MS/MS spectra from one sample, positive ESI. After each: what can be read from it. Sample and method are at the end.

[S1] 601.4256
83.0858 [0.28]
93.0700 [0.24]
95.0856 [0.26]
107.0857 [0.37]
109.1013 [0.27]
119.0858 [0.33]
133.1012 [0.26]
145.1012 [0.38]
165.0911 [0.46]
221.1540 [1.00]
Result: Ion formula C40H57O4+; adduct and structure open. Confidence 1.00. Eluted at 8.0 min.
Fragment ions: m/z 221.1540 C14H21O2+; m/z 165.0911 C10H13O2+; m/z 145.1012 C11H13+; m/z 133.1012 C10H13+; m/z 119.0858 C9H11+; m/z 109.1013 C8H13+; m/z 107.0857 C8H11+; m/z 95.0856 C7H11+; m/z 93.0700 C7H9+; m/z 83.0858 C6H11+

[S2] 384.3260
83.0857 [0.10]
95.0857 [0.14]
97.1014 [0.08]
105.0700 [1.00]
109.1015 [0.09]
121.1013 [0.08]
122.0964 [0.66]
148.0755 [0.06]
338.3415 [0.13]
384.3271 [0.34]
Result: Ion C26H42NO+, likely [M+H]+ of C26H41NO; structure open. Confidence 0.74. Eluted at 8.0 min.
Fragment ions: m/z 384.3271 C26H42NO+ (precursor); m/z 148.0755 C9H10NO+; m/z 122.0964 C8H12N+; m/z 121.1013 C9H13+; m/z 109.1015 C8H13+; m/z 105.0700 C8H9+; m/z 97.1014 C7H13+; m/z 95.0857 C7H11+; m/z 83.0857 C6H11+

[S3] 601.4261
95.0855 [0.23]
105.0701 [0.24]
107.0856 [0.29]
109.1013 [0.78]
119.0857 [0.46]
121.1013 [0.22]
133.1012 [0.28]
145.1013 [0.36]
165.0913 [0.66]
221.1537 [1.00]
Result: Ion formula C40H57O4+; adduct and structure open. Likely class: Prenol lipids. Confidence 1.00. Eluted at 8.1 min.
Fragment ions: m/z 221.1537 C14H21O2+; m/z 165.0913 C10H13O2+; m/z 145.1013 C11H13+; m/z 133.1012 C10H13+; m/z 121.1013 C9H13+; m/z 119.0857 C9H11+; m/z 109.1013 C8H13+; m/z 107.0856 C8H11+; m/z 105.0701 C8H9+; m/z 95.0855 C7H11+

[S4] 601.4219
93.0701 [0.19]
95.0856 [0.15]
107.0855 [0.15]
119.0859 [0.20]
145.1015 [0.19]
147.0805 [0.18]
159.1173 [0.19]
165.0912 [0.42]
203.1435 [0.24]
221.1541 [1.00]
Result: Ion formula C40H57O4+; adduct and structure open. Confidence 1.00. Eluted at 8.1 min.
Fragment ions: m/z 221.1541 C14H21O2+; m/z 203.1435 C14H19O+; m/z 165.0912 C10H13O2+; m/z 159.1173 C12H15+; m/z 147.0805 C10H11O+; m/z 145.1015 C11H13+; m/z 119.0859 C9H11+; m/z 107.0855 C8H11+; m/z 95.0856 C7H11+; m/z 93.0701 C7H9+

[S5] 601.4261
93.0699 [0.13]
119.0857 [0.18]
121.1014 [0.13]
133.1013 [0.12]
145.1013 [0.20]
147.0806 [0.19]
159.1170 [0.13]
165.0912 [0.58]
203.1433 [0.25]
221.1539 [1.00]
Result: Ion formula C40H57O4+; adduct and structure open. Confidence 1.00. Eluted at 8.2 min.
Fragment ions: m/z 221.1539 C14H21O2+; m/z 203.1433 C14H19O+; m/z 165.0912 C10H13O2+; m/z 159.1170 C12H15+; m/z 147.0806 C10H11O+; m/z 145.1013 C11H13+; m/z 133.1013 C10H13+; m/z 121.1014 C9H13+; m/z 119.0857 C9H11+; m/z 93.0699 C7H9+

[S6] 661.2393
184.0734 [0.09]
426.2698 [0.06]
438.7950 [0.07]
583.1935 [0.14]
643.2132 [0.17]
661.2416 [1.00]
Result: No confident match or formula. Eluted at 8.2 min.

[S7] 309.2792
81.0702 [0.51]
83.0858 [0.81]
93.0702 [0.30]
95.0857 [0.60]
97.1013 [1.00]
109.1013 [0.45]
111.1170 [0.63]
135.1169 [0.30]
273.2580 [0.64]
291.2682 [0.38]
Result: Ion formula C20H37O2+; adduct and structure open. Likely class: Fatty Acyls. Confidence 1.00. Eluted at 8.3 min.
Fragment ions: m/z 291.2682 C20H35O+ (loss of H2O); m/z 273.2580 C20H33+ (loss of 2 H2O); m/z 135.1169 C10H15+; m/z 111.1170 C8H15+; m/z 109.1013 C8H13+; m/z 97.1013 C7H13+; m/z 95.0857 C7H11+; m/z 93.0702 C7H9+; m/z 83.0858 C6H11+; m/z 81.0702 C6H9+

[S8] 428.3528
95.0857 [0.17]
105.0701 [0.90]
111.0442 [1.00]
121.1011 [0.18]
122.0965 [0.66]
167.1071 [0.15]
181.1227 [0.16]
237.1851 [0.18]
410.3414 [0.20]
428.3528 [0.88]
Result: Ion C28H46NO2+, likely [M+H]+ of C28H45NO2; structure open. Confidence 0.78. Eluted at 8.4 min.
Fragment ions: m/z 428.3528 C28H46NO2+ (precursor); m/z 410.3414 C28H44NO+ (loss of H2O); m/z 237.1851 C15H25O2+; m/z 181.1227 C11H17O2+; m/z 167.1071 C10H15O2+; m/z 122.0965 C8H12N+; m/z 121.1011 C9H13+; m/z 111.0442 C6H7O2+; m/z 105.0701 C8H9+; m/z 95.0857 C7H11+

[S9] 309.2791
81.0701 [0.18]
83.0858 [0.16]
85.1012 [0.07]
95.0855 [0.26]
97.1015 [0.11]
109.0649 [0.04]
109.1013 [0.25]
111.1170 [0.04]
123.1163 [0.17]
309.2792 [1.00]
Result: Ion formula C20H37O2+; adduct and structure open. Confidence 1.00. Eluted at 8.4 min.
Fragment ions: m/z 309.2792 C20H37O2+ (precursor); m/z 123.1163 C9H15+; m/z 111.1170 C8H15+; m/z 109.1013 C8H13+; m/z 109.0649 C7H9O+; m/z 97.1015 C7H13+; m/z 95.0855 C7H11+; m/z 85.1012 C6H13+; m/z 83.0858 C6H11+; m/z 81.0701 C6H9+

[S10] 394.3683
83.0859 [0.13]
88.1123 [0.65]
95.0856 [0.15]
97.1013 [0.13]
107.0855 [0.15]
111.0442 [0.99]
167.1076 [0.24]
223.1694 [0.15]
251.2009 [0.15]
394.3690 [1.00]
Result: Best ion formula, uncertain: C25H48NO2+. Confidence 0.53. Eluted at 8.5 min.
Fragment ions: m/z 394.3690 C25H48NO2+ (precursor); m/z 251.2009 C16H27O2+; m/z 223.1694 C14H23O2+; m/z 167.1076 C10H15O2+; m/z 111.0442 C6H7O2+; m/z 107.0855 C8H11+; m/z 97.1013 C7H13+; m/z 95.0856 C7H11+; m/z 83.0859 C6H11+

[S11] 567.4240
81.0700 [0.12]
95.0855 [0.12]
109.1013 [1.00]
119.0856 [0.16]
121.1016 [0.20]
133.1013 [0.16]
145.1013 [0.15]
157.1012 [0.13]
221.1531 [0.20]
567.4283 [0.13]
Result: Ion formula C40H55O2+; adduct and structure open. Likely class: Prenol lipids. Confidence 0.93. Eluted at 8.7 min.
Fragment ions: m/z 221.1531 C14H21O2+; m/z 157.1012 C12H13+; m/z 145.1013 C11H13+; m/z 133.1013 C10H13+; m/z 121.1016 C9H13+; m/z 119.0856 C9H11+; m/z 109.1013 C8H13+; m/z 95.0855 C7H11+; m/z 81.0700 C6H9+

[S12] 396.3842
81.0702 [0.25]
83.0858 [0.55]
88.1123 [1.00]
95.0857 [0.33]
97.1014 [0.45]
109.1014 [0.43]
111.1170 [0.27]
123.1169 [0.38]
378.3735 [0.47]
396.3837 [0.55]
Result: Best ion formula, uncertain: C25H50NO2+. Confidence 0.53. Eluted at 8.8 min.
Fragment ions: m/z 396.3837 C25H50NO2+ (precursor); m/z 378.3735 C25H48NO+ (loss of H2O); m/z 123.1169 C9H15+; m/z 111.1170 C8H15+; m/z 109.1014 C8H13+; m/z 97.1014 C7H13+; m/z 95.0857 C7H11+; m/z 88.1123 C5H14N+; m/z 83.0858 C6H11+; m/z 81.0702 C6H9+

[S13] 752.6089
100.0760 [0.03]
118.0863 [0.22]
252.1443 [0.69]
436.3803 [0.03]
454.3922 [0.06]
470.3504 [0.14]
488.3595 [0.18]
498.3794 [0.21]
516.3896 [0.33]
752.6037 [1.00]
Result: No confident match or formula. Eluted at 8.8 min.

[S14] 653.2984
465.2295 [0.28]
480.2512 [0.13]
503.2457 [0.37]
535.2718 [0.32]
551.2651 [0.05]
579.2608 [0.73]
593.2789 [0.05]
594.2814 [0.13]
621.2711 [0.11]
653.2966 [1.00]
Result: Ion C37H41N4O7+, likely [M+H]+ of C37H40N4O7; structure open. Confidence 0.95. Eluted at 8.9 min.
Possible structures for C37H40N4O7 [M+H]+ (probability): C=Cc1c(C)c2cc3nc(c4c5nc(cc6[nH]c(cc1[nH]2)c(C)c6CC)C(C)=C5C(=O)OC4(OC)C(=O)OC)C(CCC(=O)OC)C3C (27%); C=Cc1c2[nH]c(c1C)C=C1N=C(C(=C(O)C(=O)OC)C3=NC(=CC4=NC(=C2)C(C)=C4CC)C(C)=C3C(=O)OC)C(CCC(=O)OC)C1C (24%); CCC1=C(C=O)c2cc3[nH]c(cc4nc(c5c6[nH]c(cc1n2)c(C)c6C(=O)C5(OC)C(=O)OC)C(CCC(=O)OC)C4C)c(C)c3CC (in silico) (3%); none of these (46%)
Fragment ions: m/z 653.2966 C37H41N4O7+ (precursor); m/z 621.2711 C36H37N4O6+ (loss of CH4O); m/z 594.2814 C35H38N4O5+•; m/z 593.2789 C35H37N4O5+ (loss of C2H4O2); m/z 579.2608 C34H35N4O5+ (loss of C3H6O2); m/z 551.2651 C33H35N4O4+

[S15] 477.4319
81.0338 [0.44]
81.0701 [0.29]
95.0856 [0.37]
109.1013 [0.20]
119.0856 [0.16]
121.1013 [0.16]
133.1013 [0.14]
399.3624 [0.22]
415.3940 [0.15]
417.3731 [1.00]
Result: Ion C31H57O3+, likely [M+H]+ of C31H56O3; structure open. Confidence 0.77. Eluted at 9.0 min.
Fragment ions: m/z 417.3731 C28H49O2+ (loss of C3H8O); m/z 415.3940 C29H51O+ (loss of C2H6O2); m/z 399.3624 C28H47O+ (loss of C3H10O2); m/z 133.1013 C10H13+; m/z 121.1013 C9H13+; m/z 119.0856 C9H11+; m/z 109.1013 C8H13+; m/z 95.0856 C7H11+; m/z 81.0701 C6H9+; m/z 81.0338 C5H5O+

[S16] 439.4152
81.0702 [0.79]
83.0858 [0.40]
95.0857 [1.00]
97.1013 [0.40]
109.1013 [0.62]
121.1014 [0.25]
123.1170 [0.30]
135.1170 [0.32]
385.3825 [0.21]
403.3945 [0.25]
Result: Ion formula C28H55O3+; adduct and structure open. Confidence 1.00. Eluted at 9.0 min.
Fragment ions: m/z 403.3945 C28H51O+ (loss of 2 H2O); m/z 385.3825 C28H49+ (loss of 3 H2O); m/z 135.1170 C10H15+; m/z 123.1170 C9H15+; m/z 121.1014 C9H13+; m/z 109.1013 C8H13+; m/z 97.1013 C7H13+; m/z 95.0857 C7H11+; m/z 83.0858 C6H11+; m/z 81.0702 C6H9+

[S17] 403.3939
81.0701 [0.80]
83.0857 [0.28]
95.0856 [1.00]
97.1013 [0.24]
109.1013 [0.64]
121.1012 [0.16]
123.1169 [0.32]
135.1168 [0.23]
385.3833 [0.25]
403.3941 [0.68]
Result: Ion formula C28H51O+; adduct and structure open. Confidence 1.00. Eluted at 9.1 min.
Fragment ions: m/z 403.3941 C28H51O+ (precursor); m/z 385.3833 C28H49+ (loss of H2O); m/z 135.1168 C10H15+; m/z 123.1169 C9H15+; m/z 121.1012 C9H13+; m/z 109.1013 C8H13+; m/z 97.1013 C7H13+; m/z 95.0856 C7H11+; m/z 83.0857 C6H11+; m/z 81.0701 C6H9+

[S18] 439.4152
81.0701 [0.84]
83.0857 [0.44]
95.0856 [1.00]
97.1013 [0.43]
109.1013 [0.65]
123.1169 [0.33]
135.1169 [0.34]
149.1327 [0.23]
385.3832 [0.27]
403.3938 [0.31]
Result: Ion formula C28H55O3+; adduct and structure open. Confidence 1.00. Eluted at 9.1 min.
Fragment ions: m/z 403.3938 C28H51O+ (loss of 2 H2O); m/z 385.3832 C28H49+ (loss of 3 H2O); m/z 149.1327 C11H17+; m/z 135.1169 C10H15+; m/z 123.1169 C9H15+; m/z 109.1013 C8H13+; m/z 97.1013 C7H13+; m/z 95.0856 C7H11+; m/z 83.0857 C6H11+; m/z 81.0701 C6H9+

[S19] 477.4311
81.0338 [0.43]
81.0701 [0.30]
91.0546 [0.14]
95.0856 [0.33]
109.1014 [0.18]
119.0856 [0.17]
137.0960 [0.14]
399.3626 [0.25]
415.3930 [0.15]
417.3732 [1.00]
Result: Ion C31H57O3+, likely [M+H]+ of C31H56O3; structure open. Confidence 0.77. Eluted at 9.2 min.
Fragment ions: m/z 417.3732 C28H49O2+ (loss of C3H8O); m/z 415.3930 C29H51O+ (loss of C2H6O2); m/z 399.3626 C28H47O+ (loss of C3H10O2); m/z 137.0960 C9H13O+; m/z 119.0856 C9H11+; m/z 109.1014 C8H13+; m/z 95.0856 C7H11+; m/z 91.0546 C7H7+; m/z 81.0701 C6H9+; m/z 81.0338 C5H5O+

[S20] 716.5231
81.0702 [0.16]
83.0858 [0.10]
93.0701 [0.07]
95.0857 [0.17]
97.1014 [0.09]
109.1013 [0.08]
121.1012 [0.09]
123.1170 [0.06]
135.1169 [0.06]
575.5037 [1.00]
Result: Level 3: PE 34:2 | C39H74NO8P | [M+H]+. Eluted at 9.2 min.
Fragment ions: m/z 575.5037 C37H67O4+; m/z 135.1169 C10H15+; m/z 123.1170 C9H15+; m/z 121.1012 C9H13+; m/z 109.1013 C8H13+; m/z 97.1014 C7H13+; m/z 95.0857 C7H11+; m/z 93.0701 C7H9+; m/z 83.0858 C6H11+; m/z 81.0702 C6H9+

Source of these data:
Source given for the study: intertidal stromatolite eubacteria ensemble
Instrument: Q Exactive
Preparation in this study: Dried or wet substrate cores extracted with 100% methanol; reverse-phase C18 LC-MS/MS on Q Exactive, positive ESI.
Run details: setting: Middle of pool; core depth: bottom; method: C18 reverse phase, positive ESI, Q Exactive; material: stromatolite substrate core; time: day 2; extract: methanol (100%)
Data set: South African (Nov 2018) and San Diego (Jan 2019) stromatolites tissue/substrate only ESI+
